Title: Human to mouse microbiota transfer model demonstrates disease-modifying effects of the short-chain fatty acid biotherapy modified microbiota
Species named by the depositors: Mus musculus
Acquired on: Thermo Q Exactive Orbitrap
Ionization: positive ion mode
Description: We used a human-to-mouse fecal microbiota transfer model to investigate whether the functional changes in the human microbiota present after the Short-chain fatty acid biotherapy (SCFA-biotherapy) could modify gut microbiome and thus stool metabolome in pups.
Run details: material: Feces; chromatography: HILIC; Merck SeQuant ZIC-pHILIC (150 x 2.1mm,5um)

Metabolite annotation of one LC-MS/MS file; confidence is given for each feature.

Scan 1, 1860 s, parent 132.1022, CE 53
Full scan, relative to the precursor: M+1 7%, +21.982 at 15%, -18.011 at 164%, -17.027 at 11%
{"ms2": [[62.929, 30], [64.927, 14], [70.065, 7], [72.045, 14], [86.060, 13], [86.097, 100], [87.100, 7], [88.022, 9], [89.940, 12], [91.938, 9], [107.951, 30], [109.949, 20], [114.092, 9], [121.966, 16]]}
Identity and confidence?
Composition C6H14NO2+; not identified further. (p = 1.00).
Structure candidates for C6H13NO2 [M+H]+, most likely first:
  Isoleucine, CCC(C)C(N)C(=O)O: 0.13
  2-(propylamino)propanoic acid, CCCNC(C)C(=O)O: 0.07
  Leucine, CC(C)CC(N)C(=O)O: 0.07
  none of these: 0.73
Peak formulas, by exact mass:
  114.092 C6H12NO+ (loss of H2O)
  86.097 C5H12N+ (loss of CH2O2)
  86.060 C4H8NO+ (loss of C2H6O)
  72.045 C3H6NO+ (loss of C3H8O)
  70.065 C4H8N+ (loss of C2H6O2)

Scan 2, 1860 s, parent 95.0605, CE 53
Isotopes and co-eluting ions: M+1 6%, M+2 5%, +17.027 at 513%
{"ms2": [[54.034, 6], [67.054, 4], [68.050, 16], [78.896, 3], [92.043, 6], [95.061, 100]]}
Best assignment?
Composition C5H7N2+; not identified further. (p = 1.00).
Peak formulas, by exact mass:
  95.061 precursor
  68.050 C4H6N+ (loss of HCN)
  54.034 C3H4N+ (loss of C2H3N)

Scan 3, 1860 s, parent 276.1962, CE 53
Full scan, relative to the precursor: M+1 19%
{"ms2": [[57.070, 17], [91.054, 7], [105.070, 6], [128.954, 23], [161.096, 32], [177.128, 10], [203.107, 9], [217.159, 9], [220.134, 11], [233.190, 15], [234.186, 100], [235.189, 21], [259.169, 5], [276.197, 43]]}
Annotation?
Composition C17H26NO2+; not identified further. (p = 0.93).
Structure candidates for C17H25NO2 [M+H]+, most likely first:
  CC(C)(C)c1cc(C2CC(=O)N2)cc(C(C)(C)C)c1O (in silico): 0.10
  3-(3,5-ditert-butyl-2-hydroxyphenyl)prop-2-enamide, CC(C)(C)c1cc(C=CC(N)=O)c(O)c(C(C)(C)C)c1: 0.03
  none of these: 0.87
Peak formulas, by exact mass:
  276.197 precursor
  234.186 C15H24NO+ (loss of C2H2O)
  233.190 C16H25O+ (loss of HNCO)
  220.134 C13H18NO2+ (loss of C4H8)
  217.159 C15H21O+ (loss of C2H5NO)
  203.107 C13H15O2+ (loss of C4H11N)
  177.128 C12H17O+ (loss of C5H9NO)
  161.096 C11H13O+
  105.070 C8H9+
  91.054 C7H7+
  57.070 C4H9+

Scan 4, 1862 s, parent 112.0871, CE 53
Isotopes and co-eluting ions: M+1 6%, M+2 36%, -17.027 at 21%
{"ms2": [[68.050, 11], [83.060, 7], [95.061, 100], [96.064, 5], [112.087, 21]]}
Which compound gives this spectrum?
Likely formula C5H9N3 ([M+H]+, ion C5H10N3+). (p = 0.98).
Structure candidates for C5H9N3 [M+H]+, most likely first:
  Histamine, NCCc1c[nH]cn1: 0.40
  none of these: 0.60
Peak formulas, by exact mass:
  112.087 precursor
  95.061 C5H7N2+ (loss of NH3)
  83.060 C4H7N2+ (loss of CH3N)
  68.050 C4H6N+ (loss of CH4N2)

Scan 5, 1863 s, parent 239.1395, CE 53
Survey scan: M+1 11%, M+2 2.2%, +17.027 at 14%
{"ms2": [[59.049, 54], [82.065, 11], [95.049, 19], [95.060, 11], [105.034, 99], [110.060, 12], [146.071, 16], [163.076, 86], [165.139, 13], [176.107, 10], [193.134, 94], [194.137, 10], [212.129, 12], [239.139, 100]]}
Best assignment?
Composition C12H19N2O3+; not identified further. (p = 0.99).
Peak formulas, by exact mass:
  239.139 precursor
  212.129 C11H18NO3+ (loss of HCN)
  193.134 C11H17N2O+ (loss of CH2O2)
  176.107 C11H14NO+ (loss of CH5NO2)
  165.139 C10H17N2+ (loss of C2H2O3)
  163.076 C10H11O2+ (loss of C2H8N2O)
  110.060 C6H8NO+
  105.034 C7H5O+
  95.060 C5H7N2+
  95.049 C6H7O+
  82.065 C5H8N+
  59.049 C3H7O+

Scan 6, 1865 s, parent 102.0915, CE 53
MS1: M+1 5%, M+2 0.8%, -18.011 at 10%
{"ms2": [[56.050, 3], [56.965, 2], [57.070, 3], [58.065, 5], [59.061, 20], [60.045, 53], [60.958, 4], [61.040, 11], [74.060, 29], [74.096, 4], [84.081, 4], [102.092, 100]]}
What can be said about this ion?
Composition C5H12NO+; not identified further. (p = 1.00).
Peak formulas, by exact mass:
  102.092 precursor
  84.081 C5H10N+ (loss of H2O)
  74.096 C4H12N+ (loss of CO)
  74.060 C3H8NO+ (loss of C2H4)
  60.045 C2H6NO+ (loss of C3H6)
  58.065 C3H8N+ (loss of C2H4O)
  57.070 C4H9+ (loss of CH3NO)
  56.050 C3H6N+ (loss of C2H6O)

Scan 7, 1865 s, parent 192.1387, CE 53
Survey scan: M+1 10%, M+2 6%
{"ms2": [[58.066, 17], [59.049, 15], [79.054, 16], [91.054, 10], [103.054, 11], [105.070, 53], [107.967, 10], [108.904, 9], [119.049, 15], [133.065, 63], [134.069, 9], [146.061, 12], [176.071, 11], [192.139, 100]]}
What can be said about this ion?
Composition C12H18NO+; not identified further. (p = 1.00).
Peak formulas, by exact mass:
  192.139 precursor
  133.065 C9H9O+ (loss of C3H9N)
  119.049 C8H7O+ (loss of C4H11N)
  105.070 C8H9+ (loss of C4H9NO)
  103.054 C8H7+ (loss of C4H11NO)
  91.054 C7H7+
  79.054 C6H7+
  59.049 C3H7O+
  58.066 C3H8N+

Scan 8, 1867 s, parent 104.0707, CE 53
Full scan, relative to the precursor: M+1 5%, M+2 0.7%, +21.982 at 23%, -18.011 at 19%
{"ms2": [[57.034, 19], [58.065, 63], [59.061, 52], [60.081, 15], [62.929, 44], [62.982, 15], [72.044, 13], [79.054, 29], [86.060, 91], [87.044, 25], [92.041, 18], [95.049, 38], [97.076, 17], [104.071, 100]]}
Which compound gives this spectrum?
Likely formula C4H9NO2 ([M+H]+, ion C4H10NO2+). (p = 0.94).
Peak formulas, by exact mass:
  104.071 precursor
  87.044 C4H7O2+ (loss of NH3)
  86.060 C4H8NO+ (loss of H2O)
  72.044 C3H6NO+ (loss of CH4O)
  60.081 C3H10N+ (loss of CO2)
  58.065 C3H8N+ (loss of CH2O2)
  57.034 C3H5O+ (loss of CH5NO)

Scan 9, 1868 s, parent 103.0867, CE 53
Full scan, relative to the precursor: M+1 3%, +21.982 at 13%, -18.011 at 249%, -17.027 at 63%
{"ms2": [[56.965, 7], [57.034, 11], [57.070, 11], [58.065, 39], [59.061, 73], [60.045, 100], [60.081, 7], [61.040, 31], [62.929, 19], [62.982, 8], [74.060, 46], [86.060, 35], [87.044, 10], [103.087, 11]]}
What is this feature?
Likely formula C4H10N2O ([M+H]+, ion C4H11N2O+). (p = 0.83).
Peak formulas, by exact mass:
  103.087 precursor
  86.060 C4H8NO+ (loss of NH3)
  74.060 C3H8NO+ (loss of CH3N)
  60.081 C3H10N+ (loss of HNCO)
  60.045 C2H6NO+ (loss of C2H5N)
  59.061 C2H7N2+ (loss of C2H4O)
  58.065 C3H8N+ (loss of CH3NO)
  57.034 C3H5O+ (loss of CH6N2)

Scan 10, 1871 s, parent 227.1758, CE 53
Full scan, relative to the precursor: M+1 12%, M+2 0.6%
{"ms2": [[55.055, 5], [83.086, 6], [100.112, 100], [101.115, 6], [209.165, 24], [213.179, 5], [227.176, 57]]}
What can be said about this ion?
Composition C12H23N2O2+; not identified further. (p = 1.00).
Peak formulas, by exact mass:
  227.176 precursor
  209.165 C12H21N2O+ (loss of H2O)
  100.112 C6H14N+
  83.086 C6H11+
  55.055 C4H7+

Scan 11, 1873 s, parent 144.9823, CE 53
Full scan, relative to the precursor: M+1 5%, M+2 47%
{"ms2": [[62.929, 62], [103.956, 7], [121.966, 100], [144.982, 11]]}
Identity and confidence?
Unassigned.

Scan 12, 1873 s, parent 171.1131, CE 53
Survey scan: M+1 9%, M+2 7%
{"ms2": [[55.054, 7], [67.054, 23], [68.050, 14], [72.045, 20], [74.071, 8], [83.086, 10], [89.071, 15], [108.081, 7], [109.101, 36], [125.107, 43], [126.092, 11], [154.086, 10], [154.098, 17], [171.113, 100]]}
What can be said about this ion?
Composition C8H15N2O2+; not identified further. (p = 0.96).
Peak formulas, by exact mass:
  171.113 precursor
  154.086 C8H12NO2+ (loss of NH3)
  126.092 C7H12NO+ (loss of CH3NO)
  125.107 C7H13N2+ (loss of CH2O2)
  108.081 C7H10N+ (loss of CH5NO2)
  89.071 C3H9N2O+ (loss of C5H6O)
  83.086 C6H11+ (loss of C2H4N2O2)
  72.045 C3H6NO+ (loss of C5H9NO)
  68.050 C4H6N+
  67.054 C5H7+
  55.054 C4H7+

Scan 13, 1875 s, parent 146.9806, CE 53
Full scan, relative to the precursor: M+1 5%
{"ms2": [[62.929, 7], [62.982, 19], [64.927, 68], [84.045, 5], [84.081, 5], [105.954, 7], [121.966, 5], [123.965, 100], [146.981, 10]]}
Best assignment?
No confident match or formula.

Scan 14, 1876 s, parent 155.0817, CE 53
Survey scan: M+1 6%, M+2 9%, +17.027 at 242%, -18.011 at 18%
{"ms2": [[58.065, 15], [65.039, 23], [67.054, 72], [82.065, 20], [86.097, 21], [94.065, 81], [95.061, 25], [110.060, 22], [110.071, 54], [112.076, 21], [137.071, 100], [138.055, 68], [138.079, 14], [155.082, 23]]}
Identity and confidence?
Composition C7H11N2O2+; not identified further. (p = 1.00).
Peak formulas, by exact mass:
  155.082 precursor
  138.079 C7H10N2O+•
  138.055 C7H8NO2+ (loss of NH3)
  137.071 C7H9N2O+ (loss of H2O)
  112.076 C6H10NO+ (loss of HNCO)
  110.060 C6H8NO+ (loss of CH3NO)
  95.061 C5H7N2+ (loss of C2H4O2)
  94.065 C6H8N+ (loss of CH3NO2)
  82.065 C5H8N+ (loss of C2H3NO2)
  67.054 C5H7+ (loss of C2H4N2O2)
  65.039 C5H5+ (loss of C2H6N2O2)
  58.065 C3H8N+ (loss of C4H3NO2)

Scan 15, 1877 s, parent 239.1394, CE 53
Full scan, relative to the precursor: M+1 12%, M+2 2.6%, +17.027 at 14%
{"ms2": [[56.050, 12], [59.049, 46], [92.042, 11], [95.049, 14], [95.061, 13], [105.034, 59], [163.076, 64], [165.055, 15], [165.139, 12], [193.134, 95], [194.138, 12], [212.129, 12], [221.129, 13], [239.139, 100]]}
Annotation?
Composition C12H19N2O3+; not identified further. (p = 0.99).
Peak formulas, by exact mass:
  239.139 precursor
  221.129 C12H17N2O2+ (loss of H2O)
  212.129 C11H18NO3+ (loss of HCN)
  193.134 C11H17N2O+ (loss of CH2O2)
  165.139 C10H17N2+ (loss of C2H2O3)
  165.055 C9H9O3+ (loss of C3H10N2)
  163.076 C10H11O2+ (loss of C2H8N2O)
  105.034 C7H5O+
  95.061 C5H7N2+
  95.049 C6H7O+
  59.049 C3H7O+
  56.050 C3H6N+

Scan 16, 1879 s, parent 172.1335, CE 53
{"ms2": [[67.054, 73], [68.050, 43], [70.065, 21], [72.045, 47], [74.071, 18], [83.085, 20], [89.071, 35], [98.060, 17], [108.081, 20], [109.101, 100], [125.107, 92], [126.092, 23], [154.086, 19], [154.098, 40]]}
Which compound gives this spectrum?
Composition C9H18NO2+; not identified further. (p = 0.99).
Peak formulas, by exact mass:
  126.092 C7H12NO+ (loss of C2H6O)
  109.101 C8H13+ (loss of CH5NO2)
  108.081 C7H10N+ (loss of C2H8O2)
  98.060 C5H8NO+ (loss of C4H10O)
  83.085 C6H11+ (loss of C3H7NO2)
  72.045 C3H6NO+
  70.065 C4H8N+
  68.050 C4H6N+
  67.054 C5H7+

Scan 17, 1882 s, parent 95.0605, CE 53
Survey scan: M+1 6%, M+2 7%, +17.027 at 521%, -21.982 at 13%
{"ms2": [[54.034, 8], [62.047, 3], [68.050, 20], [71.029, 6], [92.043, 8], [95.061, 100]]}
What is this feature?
Composition C5H7N2+; not identified further. (p = 1.00).
Peak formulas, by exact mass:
  95.061 precursor
  68.050 C4H6N+ (loss of HCN)
  54.034 C3H4N+ (loss of C2H3N)

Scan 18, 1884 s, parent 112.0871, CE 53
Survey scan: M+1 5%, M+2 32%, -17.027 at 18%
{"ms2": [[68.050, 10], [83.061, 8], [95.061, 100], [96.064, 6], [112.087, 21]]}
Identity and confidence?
Composition C5H10N3+; not identified further. Class: Organonitrogen compounds. (p = 1.00).
Peak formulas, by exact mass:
  112.087 precursor
  95.061 C5H7N2+ (loss of NH3)
  83.061 C4H7N2+ (loss of CH3N)
  68.050 C4H6N+ (loss of CH4N2)

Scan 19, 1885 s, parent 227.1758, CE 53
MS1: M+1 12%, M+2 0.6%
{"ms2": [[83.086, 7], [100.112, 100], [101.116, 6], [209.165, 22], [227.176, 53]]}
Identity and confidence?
Composition C12H23N2O2+; not identified further. (p = 1.00).
Peak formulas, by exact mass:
  227.176 precursor
  209.165 C12H21N2O+ (loss of H2O)
  100.112 C6H14N+
  83.086 C6H11+

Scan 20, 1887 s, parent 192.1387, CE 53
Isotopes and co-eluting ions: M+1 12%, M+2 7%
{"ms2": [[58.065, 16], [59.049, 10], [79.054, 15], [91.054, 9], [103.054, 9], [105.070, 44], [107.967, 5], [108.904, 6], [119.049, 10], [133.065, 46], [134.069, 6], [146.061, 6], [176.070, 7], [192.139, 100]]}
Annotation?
Composition C12H18NO+; not identified further. (p = 1.00).
Peak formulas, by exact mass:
  192.139 precursor
  133.065 C9H9O+ (loss of C3H9N)
  119.049 C8H7O+ (loss of C4H11N)
  105.070 C8H9+ (loss of C4H9NO)
  103.054 C8H7+ (loss of C4H11NO)
  91.054 C7H7+
  79.054 C6H7+
  59.049 C3H7O+
  58.065 C3H8N+

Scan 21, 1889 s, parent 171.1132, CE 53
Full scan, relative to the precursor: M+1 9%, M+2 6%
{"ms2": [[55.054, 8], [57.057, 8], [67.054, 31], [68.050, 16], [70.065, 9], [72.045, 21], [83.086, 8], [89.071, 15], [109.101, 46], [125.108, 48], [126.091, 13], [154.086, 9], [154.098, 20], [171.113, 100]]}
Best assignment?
Composition C8H15N2O2+; not identified further. (p = 0.96).
Peak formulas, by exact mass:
  171.113 precursor
  154.086 C8H12NO2+ (loss of NH3)
  126.091 C7H12NO+ (loss of CH3NO)
  125.108 C7H13N2+ (loss of CH2O2)
  89.071 C3H9N2O+ (loss of C5H6O)
  83.086 C6H11+ (loss of C2H4N2O2)
  72.045 C3H6NO+ (loss of C5H9NO)
  70.065 C4H8N+
  68.050 C4H6N+
  67.054 C5H7+
  55.054 C4H7+

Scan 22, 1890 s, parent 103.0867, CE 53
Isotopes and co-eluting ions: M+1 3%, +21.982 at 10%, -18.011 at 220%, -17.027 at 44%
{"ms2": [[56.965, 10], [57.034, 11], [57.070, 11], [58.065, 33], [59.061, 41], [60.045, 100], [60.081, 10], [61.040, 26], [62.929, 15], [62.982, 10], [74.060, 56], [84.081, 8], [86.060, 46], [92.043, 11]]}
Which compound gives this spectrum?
Likely formula C4H10N2O ([M+H]+, ion C4H11N2O+). (p = 0.83).
Peak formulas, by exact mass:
  86.060 C4H8NO+ (loss of NH3)
  74.060 C3H8NO+ (loss of CH3N)
  60.081 C3H10N+ (loss of HNCO)
  60.045 C2H6NO+ (loss of C2H5N)
  59.061 C2H7N2+ (loss of C2H4O)
  58.065 C3H8N+ (loss of CH3NO)
  57.034 C3H5O+ (loss of CH6N2)

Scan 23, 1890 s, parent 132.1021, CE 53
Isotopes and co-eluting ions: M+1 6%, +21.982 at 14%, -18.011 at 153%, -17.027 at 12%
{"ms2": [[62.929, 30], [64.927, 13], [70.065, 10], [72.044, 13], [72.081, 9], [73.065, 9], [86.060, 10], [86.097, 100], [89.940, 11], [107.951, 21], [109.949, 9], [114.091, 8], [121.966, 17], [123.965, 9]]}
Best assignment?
Likely formula C6H13NO2 ([M+H]+, ion C6H14NO2+). Class: Carboxylic acids and derivatives. (p = 0.94).
Structure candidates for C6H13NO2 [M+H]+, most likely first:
  Leucine, CC(C)CC(N)C(=O)O: 0.19
  Isoleucine, CCC(C)C(N)C(=O)O: 0.13
  none of these: 0.68
Peak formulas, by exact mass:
  114.091 C6H12NO+ (loss of H2O)
  86.097 C5H12N+ (loss of CH2O2)
  86.060 C4H8NO+ (loss of C2H6O)
  73.065 C4H9O+ (loss of C2H5NO)
  72.081 C4H10N+ (loss of C2H4O2)
  72.044 C3H6NO+ (loss of C3H8O)
  70.065 C4H8N+ (loss of C2H6O2)

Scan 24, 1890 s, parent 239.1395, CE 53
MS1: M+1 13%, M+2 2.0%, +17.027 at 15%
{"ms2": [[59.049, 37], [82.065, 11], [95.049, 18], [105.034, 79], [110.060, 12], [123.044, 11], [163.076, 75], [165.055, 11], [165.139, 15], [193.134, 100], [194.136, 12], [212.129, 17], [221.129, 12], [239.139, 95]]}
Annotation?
Composition C12H19N2O3+; not identified further. (p = 0.99).
Peak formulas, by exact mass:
  239.139 precursor
  221.129 C12H17N2O2+ (loss of H2O)
  212.129 C11H18NO3+ (loss of HCN)
  193.134 C11H17N2O+ (loss of CH2O2)
  165.139 C10H17N2+ (loss of C2H2O3)
  165.055 C9H9O3+ (loss of C3H10N2)
  163.076 C10H11O2+ (loss of C2H8N2O)
  123.044 C7H7O2+
  110.060 C6H8NO+
  105.034 C7H5O+
  95.049 C6H7O+
  82.065 C5H8N+
  59.049 C3H7O+

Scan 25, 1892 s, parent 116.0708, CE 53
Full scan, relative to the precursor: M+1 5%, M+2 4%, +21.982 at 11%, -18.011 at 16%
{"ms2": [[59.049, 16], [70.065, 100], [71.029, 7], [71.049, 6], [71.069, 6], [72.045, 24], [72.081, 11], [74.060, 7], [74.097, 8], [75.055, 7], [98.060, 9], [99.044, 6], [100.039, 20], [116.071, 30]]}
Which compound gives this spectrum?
Likely formula C5H9NO2 ([M+H]+, ion C5H10NO2+). (p = 0.86).
Structure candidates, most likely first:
  Proline, O=C(O)C1CCCN1 as [M+H]+: 0.19
  Tulipalin A, C=C1CCOC1=O as [M+NH4]+: 0.04
  Allylglycine, C=CCC(N)C(=O)O as [M+H]+: 0.03
  none of these: 0.74
Peak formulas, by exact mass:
  116.071 precursor
  100.039 C4H6NO2+ (loss of CH4)
  99.044 C5H7O2+ (loss of NH3)
  98.060 C5H8NO+ (loss of H2O)
  74.060 C3H8NO+ (loss of C2H2O)
  72.081 C4H10N+ (loss of CO2)
  72.045 C3H6NO+ (loss of C2H4O)
  71.049 C4H7O+ (loss of CH3NO)
  70.065 C4H8N+ (loss of CH2O2)
  59.049 C3H7O+ (loss of C2H3NO)

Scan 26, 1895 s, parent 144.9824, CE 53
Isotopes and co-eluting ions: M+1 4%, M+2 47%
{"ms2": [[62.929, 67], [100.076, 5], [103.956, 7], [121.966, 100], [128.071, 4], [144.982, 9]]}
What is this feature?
No confident match or formula.

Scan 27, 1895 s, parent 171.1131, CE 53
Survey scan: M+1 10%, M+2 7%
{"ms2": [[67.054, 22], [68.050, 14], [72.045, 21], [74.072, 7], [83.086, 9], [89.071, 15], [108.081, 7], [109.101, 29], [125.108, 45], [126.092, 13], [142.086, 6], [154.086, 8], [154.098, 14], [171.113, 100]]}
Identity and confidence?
Composition C8H15N2O2+; not identified further. (p = 0.96).
Peak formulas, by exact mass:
  171.113 precursor
  154.086 C8H12NO2+ (loss of NH3)
  142.086 C7H12NO2+ (loss of CH3N)
  126.092 C7H12NO+ (loss of CH3NO)
  125.108 C7H13N2+ (loss of CH2O2)
  108.081 C7H10N+ (loss of CH5NO2)
  89.071 C3H9N2O+ (loss of C5H6O)
  83.086 C6H11+ (loss of C2H4N2O2)
  72.045 C3H6NO+ (loss of C5H9NO)
  68.050 C4H6N+
  67.054 C5H7+

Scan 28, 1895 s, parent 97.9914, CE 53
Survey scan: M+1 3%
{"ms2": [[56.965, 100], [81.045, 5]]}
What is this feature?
Not annotated.

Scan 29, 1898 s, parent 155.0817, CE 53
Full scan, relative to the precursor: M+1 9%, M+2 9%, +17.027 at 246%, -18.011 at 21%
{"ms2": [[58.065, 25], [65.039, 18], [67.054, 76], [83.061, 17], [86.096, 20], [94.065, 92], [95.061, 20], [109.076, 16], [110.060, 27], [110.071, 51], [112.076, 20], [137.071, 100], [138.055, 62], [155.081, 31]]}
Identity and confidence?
Composition C7H11N2O2+; not identified further. (p = 1.00).
Peak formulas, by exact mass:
  155.081 precursor
  138.055 C7H8NO2+ (loss of NH3)
  137.071 C7H9N2O+ (loss of H2O)
  112.076 C6H10NO+ (loss of HNCO)
  110.060 C6H8NO+ (loss of CH3NO)
  109.076 C6H9N2+ (loss of CH2O2)
  95.061 C5H7N2+ (loss of C2H4O2)
  94.065 C6H8N+ (loss of CH3NO2)
  83.061 C4H7N2+ (loss of C3H4O2)
  67.054 C5H7+ (loss of C2H4N2O2)
  65.039 C5H5+ (loss of C2H6N2O2)
  58.065 C3H8N+ (loss of C4H3NO2)

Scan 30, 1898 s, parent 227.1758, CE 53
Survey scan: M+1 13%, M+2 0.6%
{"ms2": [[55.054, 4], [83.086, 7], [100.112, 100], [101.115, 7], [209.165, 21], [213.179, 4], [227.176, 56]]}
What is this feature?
Composition C12H23N2O2+; not identified further. (p = 1.00).
Peak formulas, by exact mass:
  227.176 precursor
  209.165 C12H21N2O+ (loss of H2O)
  100.112 C6H14N+
  83.086 C6H11+
  55.054 C4H7+

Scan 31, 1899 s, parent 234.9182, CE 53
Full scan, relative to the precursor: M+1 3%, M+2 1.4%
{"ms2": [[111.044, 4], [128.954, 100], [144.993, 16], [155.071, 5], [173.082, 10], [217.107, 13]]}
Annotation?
Unassigned.

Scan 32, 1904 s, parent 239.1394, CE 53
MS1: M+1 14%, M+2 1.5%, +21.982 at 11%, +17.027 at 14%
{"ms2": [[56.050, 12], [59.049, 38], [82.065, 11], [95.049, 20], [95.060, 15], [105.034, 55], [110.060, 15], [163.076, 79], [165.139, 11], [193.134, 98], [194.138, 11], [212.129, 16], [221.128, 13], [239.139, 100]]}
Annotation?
Composition C12H19N2O3+; not identified further. (p = 0.99).
Peak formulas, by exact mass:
  239.139 precursor
  221.128 C12H17N2O2+ (loss of H2O)
  212.129 C11H18NO3+ (loss of HCN)
  193.134 C11H17N2O+ (loss of CH2O2)
  165.139 C10H17N2+ (loss of C2H2O3)
  163.076 C10H11O2+ (loss of C2H8N2O)
  110.060 C6H8NO+
  105.034 C7H5O+
  95.060 C5H7N2+
  95.049 C6H7O+
  82.065 C5H8N+
  59.049 C3H7O+
  56.050 C3H6N+

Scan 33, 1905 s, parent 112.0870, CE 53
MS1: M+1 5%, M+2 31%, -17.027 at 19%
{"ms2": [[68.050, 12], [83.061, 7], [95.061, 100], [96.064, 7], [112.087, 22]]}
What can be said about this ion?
Composition C5H10N3+; not identified further. (p = 1.00).
Peak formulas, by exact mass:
  112.087 precursor
  95.061 C5H7N2+ (loss of NH3)
  83.061 C4H7N2+ (loss of CH3N)
  68.050 C4H6N+ (loss of CH4N2)
